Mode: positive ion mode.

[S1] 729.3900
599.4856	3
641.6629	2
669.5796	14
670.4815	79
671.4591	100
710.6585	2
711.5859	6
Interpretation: Not annotated. RT 8.3 min.

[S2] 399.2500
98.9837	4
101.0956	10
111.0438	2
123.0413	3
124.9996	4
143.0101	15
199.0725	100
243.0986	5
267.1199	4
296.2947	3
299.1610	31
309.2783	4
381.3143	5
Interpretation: C18H39O7P, [M+H]+: Tri(butoxyethyl)phosphate or an isomer (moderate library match). CCCCOCCOP(=O)(OCCOCCCC)OCCOCCCC. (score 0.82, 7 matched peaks). RT 9.1 min.
Peak assignments: 98.9837 H4O4P+ | 101.0956 C6H13O+ | 124.9996 C2H6O4P+ | 143.0101 C2H8O5P+ | 199.0725 C6H16O5P+ | 243.0986 C8H20O6P+ | 299.1610 C12H28O6P+

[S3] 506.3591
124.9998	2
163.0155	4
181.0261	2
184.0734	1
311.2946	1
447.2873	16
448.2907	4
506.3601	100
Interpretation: [M+H]+ of LPC O-18:2, C26H52NO6P; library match, given at the level the spectrum supports. Double-bond position and branching are not determined. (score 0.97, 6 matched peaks). RT 9.1 min.
Peak assignments: 124.9998 C2H6O4P+ | 163.0155 C5H8O4P+ | 181.0261 C5H10O5P+ | 184.0734 C5H15NO4P+ | 447.2873 C23H44O6P+ | 506.3601 C26H53NO6P+ precursor

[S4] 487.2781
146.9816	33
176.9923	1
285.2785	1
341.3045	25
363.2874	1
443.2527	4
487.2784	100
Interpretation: Likely formula C23H45O7P ([M+Na]+, ion C23H45NaO7P+). RT 9.2 min.
Ranked candidates for C23H45O7P [M+Na]+: CCCCCCCCCCCCCCCCCC(=O)OCC(O)COP1(=O)OCCO1 (in silico) 0.19 | something else 0.81
Peak assignments: 146.9816 C2H5NaO4P+ | 341.3045 C21H41O3+ | 443.2527 C21H41NaO6P+ | 487.2784 C23H45NaO7P+ precursor

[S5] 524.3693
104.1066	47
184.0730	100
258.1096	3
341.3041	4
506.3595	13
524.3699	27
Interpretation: LPC 18:0, C26H54NO7P, [M+H]+; lysophosphatidylcholine by its class-specific fragments. Branching and the place of the chain on the backbone are not determined. RT 9.3 min.
Peak assignments: 104.1066 C5H14NO+ | 184.0730 C5H15NO4P+ | 506.3595 C26H53NO6P+ | 524.3699 C26H55NO7P+ precursor

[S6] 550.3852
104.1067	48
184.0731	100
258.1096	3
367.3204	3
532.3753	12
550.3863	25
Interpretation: [M+H]+ of LPC 20:1, C28H56NO7P (rule-based lipid annotation). RT 9.3 min.
Peak assignments: 104.1067 C5H14NO+ | 184.0731 C5H15NO4P+ | 532.3753 C28H55NO6P+ | 550.3863 C28H57NO7P+ precursor

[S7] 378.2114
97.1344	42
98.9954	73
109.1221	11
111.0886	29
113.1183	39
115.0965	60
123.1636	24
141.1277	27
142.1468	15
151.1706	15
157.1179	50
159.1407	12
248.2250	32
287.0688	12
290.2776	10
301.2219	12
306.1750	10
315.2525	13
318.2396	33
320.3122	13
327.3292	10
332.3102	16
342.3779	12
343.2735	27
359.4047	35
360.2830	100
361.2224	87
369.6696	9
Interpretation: No annotation. RT 9.3 min.

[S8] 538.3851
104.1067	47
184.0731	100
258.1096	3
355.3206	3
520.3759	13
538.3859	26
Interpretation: Fragments are those of a lysophosphatidylcholine. Mass fits LPC 19:0, C27H56NO7P, as [M+H]+. Branching and the place of the chain on the backbone are not determined. RT 10.1 min.
Peak assignments: 104.1067 C5H14NO+ | 184.0731 C5H15NO4P+ | 520.3759 C27H55NO6P+ | 538.3859 C27H57NO7P+ precursor

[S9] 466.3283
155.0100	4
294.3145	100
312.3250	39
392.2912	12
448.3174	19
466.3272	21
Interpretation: Likely formula C23H48NO6P ([M+H]+, ion C23H49NO6P+). RT 10.3 min.
Peak assignments: 294.3145 C20H40N+ | 312.3250 C20H42NO+ | 392.2912 C20H43NO4P+ | 448.3174 C23H47NO5P+ | 466.3272 C23H49NO6P+ precursor

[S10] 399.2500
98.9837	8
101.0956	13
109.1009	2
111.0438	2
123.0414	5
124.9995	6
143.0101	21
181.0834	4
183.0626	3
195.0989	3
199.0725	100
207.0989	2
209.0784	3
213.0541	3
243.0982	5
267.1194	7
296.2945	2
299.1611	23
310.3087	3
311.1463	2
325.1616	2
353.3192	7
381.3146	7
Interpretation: Tentative: Tri(butoxyethyl)phosphate (C18H39O7P, [M+H]+), O(CCOCCCC)P(=O)(OCCOCCCC)OCCOCCCC, or a close isomer. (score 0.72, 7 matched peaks). RT 10.7 min.
Peak assignments: 98.9837 H4O4P+ | 101.0956 C6H13O+ | 124.9995 C2H6O4P+ | 143.0101 C2H8O5P+ | 199.0725 C6H16O5P+ | 243.0982 C8H20O6P+ | 299.1611 C12H28O6P+

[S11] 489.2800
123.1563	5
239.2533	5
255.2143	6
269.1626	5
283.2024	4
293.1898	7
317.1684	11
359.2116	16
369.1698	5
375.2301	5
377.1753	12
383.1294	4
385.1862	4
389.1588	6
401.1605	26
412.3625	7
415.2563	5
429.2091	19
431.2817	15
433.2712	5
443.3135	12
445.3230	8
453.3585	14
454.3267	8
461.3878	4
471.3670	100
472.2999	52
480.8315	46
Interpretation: No confident match or formula. RT 10.7 min.

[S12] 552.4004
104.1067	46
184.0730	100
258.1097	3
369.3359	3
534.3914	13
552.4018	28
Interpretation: lysophosphatidylcholine; LPC 20:0; C28H58NO7P; [M+H]+. RT 11.1 min.
Peak assignments: 104.1067 C5H14NO+ | 184.0730 C5H15NO4P+ | 534.3914 C28H57NO6P+ | 552.4018 C28H59NO7P+ precursor

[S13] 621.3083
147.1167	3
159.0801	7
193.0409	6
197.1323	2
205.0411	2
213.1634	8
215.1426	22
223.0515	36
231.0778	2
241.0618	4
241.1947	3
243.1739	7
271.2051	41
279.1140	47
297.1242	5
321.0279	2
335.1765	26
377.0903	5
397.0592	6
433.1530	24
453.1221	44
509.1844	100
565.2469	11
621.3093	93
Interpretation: Likely formula C33H50O7P2 ([M+H]+, ion C33H51O7P2+). RT 12.3 min.
Ranked candidates for C33H50O7P2 [M+H]+: CC(C)(C)c1ccc(OP2OCC3(CO2)COP(=O)(Oc2ccc(C(C)(C)C)cc2C(C)(C)C)OC3)c(C(C)(C)C)c1 0.30 | CC(C)(C)c1ccc(OP2(=O)OCC3(CO2)COP(=O)(c2ccc(C(C)(C)C)cc2C(C)(C)C)OC3)c(C(C)(C)C)c1 (in silico) 0.04 | something else 0.66
Peak assignments: 159.0801 C11H11O+ | 213.1634 C16H21+ | 215.1426 C15H19O+ | 223.0515 C11H12O3P+ | 243.1739 C17H23O+ | 271.2051 C19H27O+ | 279.1140 C15H20O3P+ | 297.1242 C15H22O4P+ | 335.1765 C19H28O3P+ | 377.0903 C15H23O7P2+ | 397.0592 C17H19O7P2+ | 433.1530 C19H31O7P2+ | 453.1221 C21H27O7P2+ | 509.1844 C25H35O7P2+ | 565.2469 C29H43O7P2+ | 621.3093 C33H51O7P2+ precursor

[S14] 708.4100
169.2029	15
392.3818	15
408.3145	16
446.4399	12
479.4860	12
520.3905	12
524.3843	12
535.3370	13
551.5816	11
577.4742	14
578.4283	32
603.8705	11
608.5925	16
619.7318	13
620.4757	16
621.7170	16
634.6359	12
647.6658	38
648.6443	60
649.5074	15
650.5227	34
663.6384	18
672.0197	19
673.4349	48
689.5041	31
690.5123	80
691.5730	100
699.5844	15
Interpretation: Unassigned. RT 12.5 min.

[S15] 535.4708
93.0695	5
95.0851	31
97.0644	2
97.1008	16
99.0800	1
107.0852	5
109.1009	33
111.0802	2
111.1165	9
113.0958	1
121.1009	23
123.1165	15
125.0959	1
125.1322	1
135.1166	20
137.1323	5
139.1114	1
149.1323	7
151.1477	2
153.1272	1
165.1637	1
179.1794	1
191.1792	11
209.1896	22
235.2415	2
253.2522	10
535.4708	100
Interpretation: Ion formula C34H63O4+; adduct and structure open. RT 13.8 min.
Peak assignments: 93.0695 C7H9+ | 95.0851 C7H11+ | 97.0644 C6H9O+ | 97.1008 C7H13+ | 99.0800 C6H11O+ | 107.0852 C8H11+ | 109.1009 C8H13+ | 111.0802 C7H11O+ | 111.1165 C8H15+ | 121.1009 C9H13+ | 123.1165 C9H15+ | 125.1322 C9H17+ | 135.1166 C10H15+ | 137.1323 C10H17+ | 139.1114 C9H15O+ | 149.1323 C11H17+ | 151.1477 C11H19+ | 153.1272 C10H17O+ | 165.1637 C12H21+ | 191.1792 C14H23+ | 209.1896 C14H25O+ | 235.2415 C17H31+ | 253.2522 C17H33O+ | 535.4708 C34H63O4+ precursor

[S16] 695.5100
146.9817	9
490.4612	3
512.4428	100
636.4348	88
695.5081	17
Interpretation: Likely formula C37H73N2O6P ([M+Na]+, ion C37H73N2NaO6P+). RT 14.0 min.
Peak assignments: 146.9817 C2H5NaO4P+ | 512.4428 C32H59NNaO2+ | 636.4348 C34H64NNaO6P+ | 695.5081 C37H73N2NaO6P+ precursor

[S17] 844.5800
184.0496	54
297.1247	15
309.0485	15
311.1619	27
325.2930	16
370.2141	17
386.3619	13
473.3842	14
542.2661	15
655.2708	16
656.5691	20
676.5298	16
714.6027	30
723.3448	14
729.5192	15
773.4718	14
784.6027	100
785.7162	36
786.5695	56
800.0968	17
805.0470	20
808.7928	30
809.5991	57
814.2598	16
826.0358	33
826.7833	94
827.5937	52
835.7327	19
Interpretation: Not annotated. RT 14.7 min.

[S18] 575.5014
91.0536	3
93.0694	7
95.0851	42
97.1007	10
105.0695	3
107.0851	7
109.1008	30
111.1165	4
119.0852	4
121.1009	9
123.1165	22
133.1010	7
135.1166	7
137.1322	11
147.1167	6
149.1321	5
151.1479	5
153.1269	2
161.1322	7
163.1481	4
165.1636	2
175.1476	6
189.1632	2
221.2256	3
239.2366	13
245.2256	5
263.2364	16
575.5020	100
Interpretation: Ion formula C37H67O4+; adduct and structure open. Likely class: Glycerolipids. RT 15.3 min.
Peak assignments: 91.0536 C7H7+ | 93.0694 C7H9+ | 95.0851 C7H11+ | 97.1007 C7H13+ | 105.0695 C8H9+ | 107.0851 C8H11+ | 109.1008 C8H13+ | 111.1165 C8H15+ | 119.0852 C9H11+ | 121.1009 C9H13+ | 123.1165 C9H15+ | 133.1010 C10H13+ | 135.1166 C10H15+ | 137.1322 C10H17+ | 147.1167 C11H15+ | 149.1321 C11H17+ | 151.1479 C11H19+ | 153.1269 C10H17O+ | 161.1322 C12H17+ | 163.1481 C12H19+ | 165.1636 C12H21+ | 175.1476 C13H19+ | 189.1632 C14H21+ | 221.2256 C16H29+ | 239.2366 C16H31O+ | 245.2256 C18H29+ | 263.2364 C18H31O+ | 575.5020 C37H67O4+ precursor

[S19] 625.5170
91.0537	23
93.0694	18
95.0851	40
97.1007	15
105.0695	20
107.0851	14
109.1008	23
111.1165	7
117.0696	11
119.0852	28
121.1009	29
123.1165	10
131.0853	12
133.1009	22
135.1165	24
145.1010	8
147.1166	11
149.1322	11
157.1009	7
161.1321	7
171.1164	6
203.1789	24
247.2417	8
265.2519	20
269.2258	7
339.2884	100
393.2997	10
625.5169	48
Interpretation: Likely formula C41H70O5 ([M+H-H2O]+, ion C41H69O4+). RT 15.3 min.
Peak assignments: 91.0537 C7H7+ | 93.0694 C7H9+ | 95.0851 C7H11+ | 97.1007 C7H13+ | 105.0695 C8H9+ | 107.0851 C8H11+ | 109.1008 C8H13+ | 111.1165 C8H15+ | 117.0696 C9H9+ | 119.0852 C9H11+ | 121.1009 C9H13+ | 123.1165 C9H15+ | 131.0853 C10H11+ | 133.1009 C10H13+ | 135.1165 C10H15+ | 145.1010 C11H13+ | 147.1166 C11H15+ | 149.1322 C11H17+ | 157.1009 C12H13+ | 161.1321 C12H17+ | 171.1164 C13H15+ | 203.1789 C15H23+ | 247.2417 C18H31+ | 265.2519 C18H33O+ | 269.2258 C20H29+ | 339.2884 C21H39O3+ | 393.2997 C24H41O4+ | 625.5169 C41H69O4+ precursor

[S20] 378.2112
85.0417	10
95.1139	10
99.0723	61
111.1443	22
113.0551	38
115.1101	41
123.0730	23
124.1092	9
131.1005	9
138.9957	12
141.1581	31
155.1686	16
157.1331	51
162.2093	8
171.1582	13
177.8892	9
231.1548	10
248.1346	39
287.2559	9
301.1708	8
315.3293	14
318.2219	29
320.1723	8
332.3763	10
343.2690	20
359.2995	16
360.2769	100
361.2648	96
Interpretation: Unknown. RT 15.4 min.

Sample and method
Organism: Homo sapiens
MS platform: LTQ Velos ETD
This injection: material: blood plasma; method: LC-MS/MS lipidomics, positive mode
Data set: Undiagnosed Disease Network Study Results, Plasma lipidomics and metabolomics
